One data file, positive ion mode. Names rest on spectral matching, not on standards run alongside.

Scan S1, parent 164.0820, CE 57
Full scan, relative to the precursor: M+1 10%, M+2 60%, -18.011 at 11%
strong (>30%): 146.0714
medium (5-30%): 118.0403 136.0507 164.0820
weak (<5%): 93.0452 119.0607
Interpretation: C8H10N3O+; most likely C8H9N3O as [M+H]+. No structure assigned. Eluted at 99 s.
Peak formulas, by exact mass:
  93.0452 C5H5N2+
  118.0403 C6H4N3+
  136.0507 C6H6N3O+
  146.0714 C8H8N3+
  164.0820 C8H10N3O+ precursor

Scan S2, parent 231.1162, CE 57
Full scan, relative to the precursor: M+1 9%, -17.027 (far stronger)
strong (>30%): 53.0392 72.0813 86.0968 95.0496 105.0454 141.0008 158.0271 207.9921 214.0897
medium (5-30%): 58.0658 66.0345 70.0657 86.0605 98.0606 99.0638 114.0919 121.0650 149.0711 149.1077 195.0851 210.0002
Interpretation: Tentative composition C10H19N2O2S+. Eluted at 99 s.
Peak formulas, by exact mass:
  53.0392 C4H5+
  58.0658 C3H8N+
  66.0345 C4H4N+
  70.0657 C4H8N+
  72.0813 C4H10N+
  86.0605 C4H8NO+
  86.0968 C5H12N+
  95.0496 C6H7O+
  98.0606 C5H8NO+
  105.0454 C6H5N2+
  114.0919 C6H12NO+
  121.0650 C8H9O+
  149.0711 C8H9N2O+
  149.1077 C9H13N2+
  158.0271 C6H8NO2S+
  214.0897 C10H16NO2S+

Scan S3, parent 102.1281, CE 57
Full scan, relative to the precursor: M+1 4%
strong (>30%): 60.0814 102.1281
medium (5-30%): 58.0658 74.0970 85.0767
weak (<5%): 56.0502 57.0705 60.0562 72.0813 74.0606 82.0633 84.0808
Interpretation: Composition C6H16N+; not identified further. Class: Organonitrogen compounds. Eluted at 100 s.
Peak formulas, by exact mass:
  58.0658 C3H8N+
  60.0814 C3H10N+
  72.0813 C4H10N+
  74.0970 C4H12N+
  102.1281 C6H16N+ precursor

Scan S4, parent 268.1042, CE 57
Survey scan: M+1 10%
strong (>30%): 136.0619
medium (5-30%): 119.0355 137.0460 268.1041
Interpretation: Putatively Adenosine (C10H13N5O4, [M+H]+): Nc1ncnc2c1ncn2C1OC(CO)C(O)C1O. Eluted at 100 s.
Peak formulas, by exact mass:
  119.0355 C5H3N4+
  136.0619 C5H6N5+ protonated adenine
  137.0460 C5H5N4O+
  268.1041 C10H14N5O4+ precursor

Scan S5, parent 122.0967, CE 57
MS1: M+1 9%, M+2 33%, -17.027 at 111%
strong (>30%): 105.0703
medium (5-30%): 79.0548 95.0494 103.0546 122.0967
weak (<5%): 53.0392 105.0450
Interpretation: No annotation. Eluted at 100 s.

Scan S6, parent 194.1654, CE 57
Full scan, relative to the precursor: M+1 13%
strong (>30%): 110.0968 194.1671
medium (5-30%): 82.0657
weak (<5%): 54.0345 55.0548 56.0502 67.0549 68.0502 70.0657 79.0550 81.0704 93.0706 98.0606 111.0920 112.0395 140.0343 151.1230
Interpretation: C11H20N3+; most likely C11H19N3 as [M+H]+. No structure assigned. Eluted at 101 s.
Possible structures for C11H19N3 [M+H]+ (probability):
  C1CN=C(NC2CN3CCC2CC3)C1: 12%
  C1CNC(CC2CN3CCC2CC3)=N1: 5%
  not listed: 83%
Peak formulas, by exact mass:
  67.0549 C5H7+
  70.0657 C4H8N+
  81.0704 C6H9+
  82.0657 C5H8N+
  110.0968 C7H12N+
  111.0920 C6H11N2+
  151.1230 C9H15N2+
  194.1671 C11H20N3+ precursor

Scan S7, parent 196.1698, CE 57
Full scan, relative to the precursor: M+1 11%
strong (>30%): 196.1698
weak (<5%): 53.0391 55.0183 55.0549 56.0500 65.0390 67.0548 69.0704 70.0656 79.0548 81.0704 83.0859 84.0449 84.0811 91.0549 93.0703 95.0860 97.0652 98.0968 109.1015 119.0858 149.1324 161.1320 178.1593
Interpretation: C12H22NO+; most likely C12H21NO as [M+H]+. No structure assigned. Eluted at 101 s.
Possible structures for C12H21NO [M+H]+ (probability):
  5-[(E)-oct-1-enyl]pyrrolidin-2-one, CCCCCCC=CC1CCC(=O)N1: 16%
  not listed: 84%
Peak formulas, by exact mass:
  53.0391 C4H5+
  55.0183 C3H3O+
  55.0549 C4H7+
  56.0500 C3H6N+
  65.0390 C5H5+
  67.0548 C5H7+
  69.0704 C5H9+
  70.0656 C4H8N+
  79.0548 C6H7+
  81.0704 C6H9+
  83.0859 C6H11+
  84.0449 C4H6NO+
  84.0811 C5H10N+
  91.0549 C7H7+
  93.0703 C7H9+
  95.0860 C7H11+
  97.0652 C6H9O+
  98.0968 C6H12N+
  109.1015 C8H13+
  119.0858 C9H11+
  149.1324 C11H17+
  161.1320 C12H17+
  178.1593 C12H20N+
  196.1698 C12H22NO+ precursor

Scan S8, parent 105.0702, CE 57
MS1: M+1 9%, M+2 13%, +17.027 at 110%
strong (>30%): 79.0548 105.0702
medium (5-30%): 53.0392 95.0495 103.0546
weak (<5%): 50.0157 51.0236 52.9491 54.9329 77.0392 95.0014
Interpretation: Composition C8H9+; not identified further. Eluted at 101 s.
Peak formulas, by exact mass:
  51.0236 C4H3+
  53.0392 C4H5+
  77.0392 C6H5+
  79.0548 C6H7+
  105.0702 C8H9+ precursor

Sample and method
Mass spectrometer: Thermo Q Exactive HF hybrid Orbitrap
Material: bacterial growth medium
Treatment: Pinacidilmonohydrate
Medium: Brain Heart Infusion
Dose: 20 µM
Run type: medium control
This injection: sample source: bacterial growth media
Title: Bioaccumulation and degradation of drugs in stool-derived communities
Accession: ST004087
